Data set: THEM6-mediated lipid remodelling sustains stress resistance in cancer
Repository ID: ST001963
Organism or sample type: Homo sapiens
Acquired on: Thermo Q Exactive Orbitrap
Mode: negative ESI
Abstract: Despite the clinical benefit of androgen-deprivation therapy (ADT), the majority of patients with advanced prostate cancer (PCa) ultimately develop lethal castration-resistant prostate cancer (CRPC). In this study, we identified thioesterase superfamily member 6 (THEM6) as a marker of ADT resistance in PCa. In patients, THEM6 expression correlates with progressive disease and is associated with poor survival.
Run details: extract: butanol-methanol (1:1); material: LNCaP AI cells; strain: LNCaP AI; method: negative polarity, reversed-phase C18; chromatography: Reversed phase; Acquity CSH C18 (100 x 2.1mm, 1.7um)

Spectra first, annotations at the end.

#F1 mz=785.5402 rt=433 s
strong (>30%): 281.2490 [C18H33O2-] 293.2491 [C19H33O2-]
medium (5-30%): 78.9588 [O3P-] 96.9691 [H2O4P-] 109.8876 126.8751 152.9961 [C3H6O5P-] 268.2385 279.2318 [C18H31O2-] 282.2527 295.2646 [C19H35O2-] 307.2641 [C20H35O2-] 319.2682 407.3089 636.0104 698.4864 [C39H71O8P-•] 785.5372 [precursor]
#F2 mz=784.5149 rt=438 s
strong (>30%): 78.9587 [O3P-] 152.9958 [C3H6O5P-] 255.2334 [C16H31O2-] 281.2479 [C18H33O2-] 305.2479 [C20H33O2-] 391.2246 [C19H36O6P-] 697.4839
medium (5-30%): 96.9694 [H2O4P-] 105.9202 144.0075 [CH7NO5P-] 181.0996 [C7H18O3P-] 253.2183 [C16H29O2-] 279.2326 [C18H31O2-] 301.2299 307.2616 311.9758 409.2372
#F3 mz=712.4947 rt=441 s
strong (>30%): 253.2179 [C16H29O2-] 279.2331 [C18H31O2-]
medium (5-30%): 578.8531 712.4874 [precursor]
weak (<5%): 242.0332 291.1421 483.5428
#F4 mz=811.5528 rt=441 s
strong (>30%): 281.2487 [C18H33O2-] 319.2643 [C21H35O2-]
medium (5-30%): 152.9956 [C3H6O5P-] 811.5552 [precursor]
weak (<5%): 279.2327 [C18H31O2-] 282.2529
#F5 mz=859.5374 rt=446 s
strong (>30%): 241.0121 [C6H10O8P-] 255.2331 [C16H31O2-] 305.2489 [C20H33O2-] 859.5383 [precursor]
medium (5-30%): 78.9586 [O3P-] 152.9960 [C3H6O5P-] 223.0013 [C6H8O7P-] 259.0225 [C6H12O9P-] 277.2174 [C18H29O2-] 283.2644 [C18H35O2-] 297.0382 [C9H14O9P-] 391.2259 [C19H36O6P-] 553.2793 [C25H46O11P-]
weak (<5%): 96.9694 [H2O4P-] 315.0475 [C9H16O10P-] 419.2559 [C21H40O6P-] 571.2913 [C25H48O12P-]
#F6 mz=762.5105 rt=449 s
strong (>30%): 281.2489 [C18H33O2-] 301.2184 [C20H29O2-]
medium (5-30%): 76.0136 110.9686 135.9807 [C2H3NO4P-] 257.2267 [C19H29-] 269.2482 [C17H33O2-] 270.2554 282.2527 446.0877 608.1918
#F7 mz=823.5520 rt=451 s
strong (>30%): 281.2487 [C18H33O2-] 331.2645 [C22H35O2-]
medium (5-30%): 287.2746 [C21H35-] 303.2334 [C20H31O2-] 305.2490 [C20H33O2-] 307.2643 [C20H35O2-] 309.2800 [C20H37O2-] 823.5512 [precursor]
weak (<5%): 152.9958 [C3H6O5P-]
#F8 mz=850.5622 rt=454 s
strong (>30%): 255.2326 [C16H31O2-] 283.2446 327.2324 [C22H31O2-] 790.5405 [C45H77NO8P- loss of C2H4O2]
medium (5-30%): 126.9752 144.9923 224.0688 [C7H15NO5P-] 494.2566
#F9 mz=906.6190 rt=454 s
strong (>30%): 89.0241 [C3H5O3-] 101.0243 [C4H5O3-] 113.0245 [C5H5O3-] 860.6135 [C46H86NO13- loss of CH2O2]
medium (5-30%): 71.0134 [C3H3O2-] 130.9475 280.2652 [C18H34NO-] 523.7886 639.4954
#F10 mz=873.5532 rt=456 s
strong (>30%): 241.0118 [C6H10O8P-] 255.2336 [C16H31O2-] 319.2631 [C21H35O2-] 873.5588 [precursor]
medium (5-30%): 62.9348 78.9586 [O3P-] 160.8647 197.1760 281.2488 [C18H33O2-] 319.2975 349.1036 535.2773
#F11 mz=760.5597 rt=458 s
strong (>30%): 89.0244 [C3H5O3-] 101.0243 [C4H5O3-] 119.0348 [C4H7O4-] 534.4903 [C34H64NO3-] 714.5577
medium (5-30%): 59.0131 [C2H3O2-] 71.0134 [C3H3O2-] 110.0046 113.0247 [C5H5O3-] 152.9962 255.2339 [C16H31O2-] 281.2494 [C18H33O2-] 552.4954
#F12 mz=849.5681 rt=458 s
strong (>30%): 305.2498 [C20H33O2-] 307.2644 [C20H35O2-] 331.2648 [C22H35O2-] 333.2809 [C22H37O2-]
medium (5-30%): 114.9370 142.1501 150.8975 370.9445 849.5643 [precursor]
#F13 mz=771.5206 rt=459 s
strong (>30%): 255.2332 [C16H31O2-] 305.2487 [C20H33O2-]
medium (5-30%): 152.9958 [C3H6O5P-] 771.5215 [precursor]
weak (<5%): 171.0065 [C3H8O6P-]
#F14 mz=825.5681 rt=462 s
strong (>30%): 307.2645 [C20H35O2-]
medium (5-30%): 78.9588 [O3P-] 96.9695 [H2O4P-] 281.2484 [C18H33O2-] 305.2480 [C20H33O2-] 333.2801 [C22H37O2-] 825.5600 [precursor]
weak (<5%): 308.2682
#F15 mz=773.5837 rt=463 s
strong (>30%): 168.0432 [C4H11NO4P-] 281.2484 [C18H33O2-] 713.5624 [C40H78N2O6P- loss of C2H4O2]
medium (5-30%): 78.9588 [O3P-] 714.5632
#F16 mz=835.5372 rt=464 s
strong (>30%): 241.0121 [C6H10O8P-] 253.2175 [C16H29O2-] 283.2644 [C18H35O2-] 835.5381 [precursor]
medium (5-30%): 78.9587 [O3P-] 152.9959 [C3H6O5P-] 223.0015 [C6H8O7P-] 259.0222 [C6H12O9P-] 297.0385 [C9H14O9P-] 419.2573 [C21H40O6P-] 581.3104 [C27H50O11P-]
weak (<5%): 96.9696 [H2O4P-] 281.2484 [C18H33O2-]
#F17 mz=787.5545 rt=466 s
strong (>30%): 281.2487 [C18H33O2-] 295.2644 [C19H35O2-]
medium (5-30%): 78.9587 [O3P-] 152.9961 [C3H6O5P-] 282.2520 417.2431 418.2418 700.5001 787.5511 [precursor]
#F18 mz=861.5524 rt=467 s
strong (>30%): 241.0121 [C6H10O8P-] 255.2331 [C16H31O2-] 279.2331 [C18H31O2-] 283.2645 [C18H35O2-] 307.2646 [C20H35O2-] 861.5535 [precursor]
medium (5-30%): 78.9587 [O3P-] 96.9694 [H2O4P-] 152.9959 [C3H6O5P-] 223.0015 [C6H8O7P-] 259.0227 [C6H12O9P-] 281.2486 [C18H33O2-] 297.0378 [C9H14O9P-] 391.2262 [C19H36O6P-] 419.2556 [C21H40O6P-] 553.2801 [C25H46O11P-] 581.3100 [C27H50O11P-]
#F19 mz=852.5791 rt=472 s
strong (>30%): 255.2330 [C16H31O2-] 281.2479 [C18H33O2-] 303.2332 [C20H31O2-] 329.2489 [C22H33O2-] 792.5598
medium (5-30%): 168.0430 [C4H11NO4P-]
weak (<5%): 224.0688 [C7H15NO5P-] 285.2594 [C21H33-]
#F20 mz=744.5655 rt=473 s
strong (>30%): 71.0134 [C3H3O2-] 89.0243 [C3H5O3-] 101.0244 [C4H5O3-] 119.0349 [C4H7O4-] 536.5057 [C34H66NO3-] 698.5612 [C40H76NO8- loss of CH2O2]
medium (5-30%): 59.0132 [C2H3O2-] 113.0247 [C5H5O3-] 143.0352 [C6H7O4-] 161.0455 [C6H9O5-] 179.0563 [C6H11O6-] 255.2325 [C16H31O2-]

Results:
F1 (785.5402): Head-group and chain ions give phosphatidylglycerol (or its isomer BMP): PG 18:1_19:2, C43H79O10P, [M-H]-.
F2 (784.5149): PS 36:3, C42H76NO10P, [M-H]-; phosphatidylserine by its class-specific fragments. Sum composition; the individual chains are not resolved.
F3 (712.4947): C39H71NO8P-; most likely C39H72NO8P as [M-H]-. No structure assigned. Class: Glycerophospholipids.
F4 (811.5528): [M-H]- of PG 18:1_21:3, C45H81O10P (rule-based lipid annotation). Double-bond positions are not determined.
F5 (859.5374): Level 3: PI 16:0_20:3 | C45H81O13P | [M-H]-. Double-bond positions are not determined.
F6 (762.5105): C43H73NO8P-; most likely C43H74NO8P as [M-H]-. No structure assigned. Confidence 0.98.
F7 (823.5520): Head-group and chain ions give phosphatidylglycerol (or its isomer BMP): PG 18:1_22:4, C46H81O10P, [M-H]-. Chain lengths come from the fragments; sn-positions and double-bond positions are open.
F8 (850.5622): Fragments are those of a phosphatidylcholine. Mass fits PC 16:0_22:6, C46H80NO8P, as [M+HCOO]-. Double-bond positions are not determined.
F9 (906.6190): Ion formula C47H88NO15-; adduct and structure open. Class: Sphingolipids. Confidence 0.97.
F10 (873.5532): Head-group and chain ions give phosphatidylinositol: PI 16:0_21:3, C46H83O13P, [M-H]-. Double-bond positions are not determined.
F11 (760.5597): C41H78NO11-; most likely C40H77NO9 as [M+HCOO]-. No structure assigned.
F12 (849.5681): C48H82O10P-; most likely C48H83O10P as [M-H]-. No structure assigned. Class: Glycerophospholipids. Confidence 1.00.
F13 (771.5206): Fragments are those of a phosphatidylglycerol (or its isomer BMP). Mass fits PG 16:0_20:3, C42H77O10P, as [M-H]-.
F14 (825.5681): Level 3: PG 20:2_20:2 | C46H83O10P | [M-H]-.
F15 (773.5837): Fragments are those of a sphingomyelin. Mass fits SM 36:2;O2, C41H81N2O6P, as [M+HCOO]-.
F16 (835.5372): Level 3: PI 16:1_18:0 | C43H81O13P | [M-H]-. Chain lengths come from the fragments; sn-positions and double-bond positions are open.
F17 (787.5545): Lipid: PG 18:1_19:1 (C43H81O10P, [M-H]-).
F18 (861.5524): Level 3: PI 36:2 | C45H83O13P | [M-H]-.
F19 (852.5791): [M+HCOO]- of PC 38:5, C46H82NO8P (rule-based lipid annotation).
F20 (744.5655): Ion formula C41H78NO10-; adduct and structure open. Confidence 1.00.
